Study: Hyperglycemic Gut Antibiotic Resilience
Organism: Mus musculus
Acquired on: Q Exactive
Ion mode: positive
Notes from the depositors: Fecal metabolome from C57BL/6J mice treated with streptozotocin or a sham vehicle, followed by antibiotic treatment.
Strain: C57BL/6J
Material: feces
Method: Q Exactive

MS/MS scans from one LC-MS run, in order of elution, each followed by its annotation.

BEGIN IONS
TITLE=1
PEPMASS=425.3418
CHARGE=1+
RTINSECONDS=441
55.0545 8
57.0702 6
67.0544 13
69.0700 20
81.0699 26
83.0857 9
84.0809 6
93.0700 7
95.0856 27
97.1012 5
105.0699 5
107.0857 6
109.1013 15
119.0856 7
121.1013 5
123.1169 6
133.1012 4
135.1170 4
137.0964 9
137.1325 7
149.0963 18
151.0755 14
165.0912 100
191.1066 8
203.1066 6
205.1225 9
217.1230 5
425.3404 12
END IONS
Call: Ion formula C29H45O2+; adduct and structure open. Class: Prenol lipids.
Assigned peaks: 55.0545 = C4H7+ | 57.0702 = C4H9+ | 67.0544 = C5H7+ | 69.0700 = C5H9+ | 81.0699 = C6H9+ | 83.0857 = C6H11+ | 93.0700 = C7H9+ | 95.0856 = C7H11+ | 97.1012 = C7H13+ | 105.0699 = C8H9+ | 107.0857 = C8H11+ | 109.1013 = C8H13+ | 119.0856 = C9H11+ | 121.1013 = C9H13+ | 123.1169 = C9H15+ | 133.1012 = C10H13+ | 135.1170 = C10H15+ | 137.0964 = C9H13O+ | 137.1325 = C10H17+ | 149.0963 = C10H13O+ | 151.0755 = C9H11O2+ | 165.0912 = C10H13O2+ | 191.1066 = C12H15O2+ | 203.1066 = C13H15O2+ | 205.1225 = C13H17O2+ | 217.1230 = C14H17O2+ | 425.3404 = precursor

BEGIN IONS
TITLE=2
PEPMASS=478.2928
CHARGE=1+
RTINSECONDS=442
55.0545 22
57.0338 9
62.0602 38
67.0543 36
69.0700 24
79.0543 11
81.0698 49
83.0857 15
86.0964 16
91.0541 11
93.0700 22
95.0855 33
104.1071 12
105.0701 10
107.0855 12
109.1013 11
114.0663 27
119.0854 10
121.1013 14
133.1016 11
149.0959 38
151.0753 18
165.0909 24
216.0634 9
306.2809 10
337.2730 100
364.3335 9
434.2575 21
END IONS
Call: Level 3: LPE 18:2 | C23H44NO7P | [M+H]+. Double-bond position and branching are not determined.
Assigned peaks: 55.0545 = C4H7+ | 57.0338 = C3H5O+ | 62.0602 = C2H8NO+ | 67.0543 = C5H7+ | 69.0700 = C5H9+ | 79.0543 = C6H7+ | 81.0698 = C6H9+ | 83.0857 = C6H11+ | 91.0541 = C7H7+ | 93.0700 = C7H9+ | 95.0855 = C7H11+ | 105.0701 = C8H9+ | 107.0855 = C8H11+ | 109.1013 = C8H13+ | 119.0854 = C9H11+ | 121.1013 = C9H13+ | 133.1016 = C10H13+ | 149.0959 = C10H13O+ | 151.0753 = C9H11O2+ | 165.0909 = C10H13O2+ | 216.0634 = C5H15NO6P+ | 337.2730 = C21H37O3+

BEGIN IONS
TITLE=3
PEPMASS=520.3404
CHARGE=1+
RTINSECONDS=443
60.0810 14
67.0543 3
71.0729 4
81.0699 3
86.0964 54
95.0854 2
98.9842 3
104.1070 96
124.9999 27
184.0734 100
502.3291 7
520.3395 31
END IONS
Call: Level 3: LPC 18:2 | C26H50NO7P | [M+H]+.
Assigned peaks: 60.0810 = C3H10N+ | 86.0964 = C5H12N+ | 104.1070 = C5H14NO+ | 124.9999 = C2H6O4P+ | 184.0734 = C5H15NO4P+ | 502.3291 = C26H49NO6P+ | 520.3395 = precursor

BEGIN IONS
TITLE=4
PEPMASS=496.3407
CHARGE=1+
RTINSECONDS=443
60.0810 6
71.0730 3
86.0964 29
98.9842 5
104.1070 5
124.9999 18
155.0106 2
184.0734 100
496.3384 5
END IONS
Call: [M+H]+ of LPC 16:0, C24H50NO7P (rule-based lipid annotation).
Assigned peaks: 60.0810 = C3H10N+ | 86.0964 = C5H12N+ | 98.9842 = H4O4P+ | 104.1070 = C5H14NO+ | 124.9999 = C2H6O4P+ | 184.0734 = C5H15NO4P+ | 496.3384 = precursor

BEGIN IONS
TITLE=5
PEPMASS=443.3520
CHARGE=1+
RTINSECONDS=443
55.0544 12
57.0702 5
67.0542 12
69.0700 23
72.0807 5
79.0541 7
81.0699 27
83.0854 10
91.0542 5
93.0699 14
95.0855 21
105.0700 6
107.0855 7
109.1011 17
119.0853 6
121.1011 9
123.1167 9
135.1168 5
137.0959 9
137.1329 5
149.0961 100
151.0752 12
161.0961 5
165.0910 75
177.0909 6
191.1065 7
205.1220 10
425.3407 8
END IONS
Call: Ion formula C29H47O3+; adduct and structure open. Class: Prenol lipids.
Ranked candidates: 13'-carboxy-alpha-tocopherol, Cc1c(C)c2c(c(C)c1O)CCC(C)(CCCC(C)CCCC(C)CCCC(C)C(=O)O)O2 as [M+H-H2O]+: 0.17 | CC(C)=CCCC(C)=CCCC(C)=CCCC(C)(O)CCc1c(C)c(O)c(C)c(C)c1O as [M+H]+: 0.06 | CC(C=O)=CCCC(C)CCCC(C)CCCC1(C)CCc2c(C)c(O)c(C)c(C)c2O1 as [M+H]+ (in silico): 0.04 | other: 0.73
Assigned peaks: 55.0544 = C4H7+ | 57.0702 = C4H9+ | 67.0542 = C5H7+ | 69.0700 = C5H9+ | 79.0541 = C6H7+ | 81.0699 = C6H9+ | 83.0854 = C6H11+ | 91.0542 = C7H7+ | 93.0699 = C7H9+ | 95.0855 = C7H11+ | 105.0700 = C8H9+ | 107.0855 = C8H11+ | 109.1011 = C8H13+ | 119.0853 = C9H11+ | 121.1011 = C9H13+ | 123.1167 = C9H15+ | 135.1168 = C10H15+ | 137.0959 = C9H13O+ | 137.1329 = C10H17+ | 149.0961 = C10H13O+ | 151.0752 = C9H11O2+ | 161.0961 = C11H13O+ | 165.0910 = C10H13O2+ | 177.0909 = C11H13O2+ | 191.1065 = C12H15O2+ | 205.1220 = C13H17O2+ | 425.3407 = C29H45O2+

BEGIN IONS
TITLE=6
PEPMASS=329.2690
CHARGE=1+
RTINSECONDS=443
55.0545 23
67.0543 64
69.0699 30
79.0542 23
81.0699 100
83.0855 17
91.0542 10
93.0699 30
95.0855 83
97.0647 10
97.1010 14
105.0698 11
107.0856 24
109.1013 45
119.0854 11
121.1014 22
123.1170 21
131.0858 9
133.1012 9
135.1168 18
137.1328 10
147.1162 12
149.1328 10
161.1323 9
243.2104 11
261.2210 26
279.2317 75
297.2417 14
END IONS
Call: Ion C19H37O4+, likely [M+H]+ of C19H36O4; structure open.
Assigned peaks: 55.0545 = C4H7+ | 67.0543 = C5H7+ | 69.0699 = C5H9+ | 79.0542 = C6H7+ | 81.0699 = C6H9+ | 83.0855 = C6H11+ | 91.0542 = C7H7+ | 93.0699 = C7H9+ | 95.0855 = C7H11+ | 97.0647 = C6H9O+ | 97.1010 = C7H13+ | 105.0698 = C8H9+ | 107.0856 = C8H11+ | 109.1013 = C8H13+ | 119.0854 = C9H11+ | 121.1014 = C9H13+ | 123.1170 = C9H15+ | 131.0858 = C10H11+ | 133.1012 = C10H13+ | 135.1168 = C10H15+ | 137.1328 = C10H17+ | 147.1162 = C11H15+ | 149.1328 = C11H17+ | 161.1323 = C12H17+ | 243.2104 = C18H27+ | 261.2210 = C18H29O+ | 279.2317 = C18H31O2+ | 297.2417 = C18H33O3+

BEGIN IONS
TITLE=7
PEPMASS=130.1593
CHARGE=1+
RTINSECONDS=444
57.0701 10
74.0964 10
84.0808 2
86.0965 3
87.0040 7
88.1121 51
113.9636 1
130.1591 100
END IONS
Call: Ion formula C8H20N+; adduct and structure open. Class: Organonitrogen compounds.
Assigned peaks: 57.0701 = C4H9+ | 74.0964 = C4H12N+ | 86.0965 = C5H12N+ | 88.1121 = C5H14N+ | 130.1591 = precursor

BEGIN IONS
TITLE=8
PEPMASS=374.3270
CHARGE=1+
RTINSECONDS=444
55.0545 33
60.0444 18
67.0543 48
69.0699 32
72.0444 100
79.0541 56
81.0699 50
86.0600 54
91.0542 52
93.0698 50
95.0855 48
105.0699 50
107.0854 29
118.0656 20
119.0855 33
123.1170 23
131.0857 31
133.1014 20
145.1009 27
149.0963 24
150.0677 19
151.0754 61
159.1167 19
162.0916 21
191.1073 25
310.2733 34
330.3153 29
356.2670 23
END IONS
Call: Formula only (level 4): ion C21H44NO4+; adduct uncertain.
Assigned peaks: 55.0545 = C4H7+ | 60.0444 = C2H6NO+ | 67.0543 = C5H7+ | 69.0699 = C5H9+ | 72.0444 = C3H6NO+ | 79.0541 = C6H7+ | 81.0699 = C6H9+ | 86.0600 = C4H8NO+ | 91.0542 = C7H7+ | 93.0698 = C7H9+ | 95.0855 = C7H11+ | 105.0699 = C8H9+ | 107.0854 = C8H11+ | 118.0656 = C8H8N+ | 119.0855 = C9H11+ | 123.1170 = C9H15+ | 131.0857 = C10H11+ | 133.1014 = C10H13+ | 145.1009 = C11H13+ | 149.0963 = C10H13O+ | 151.0754 = C9H11O2+ | 159.1167 = C12H15+ | 310.2733 = C19H36NO2+
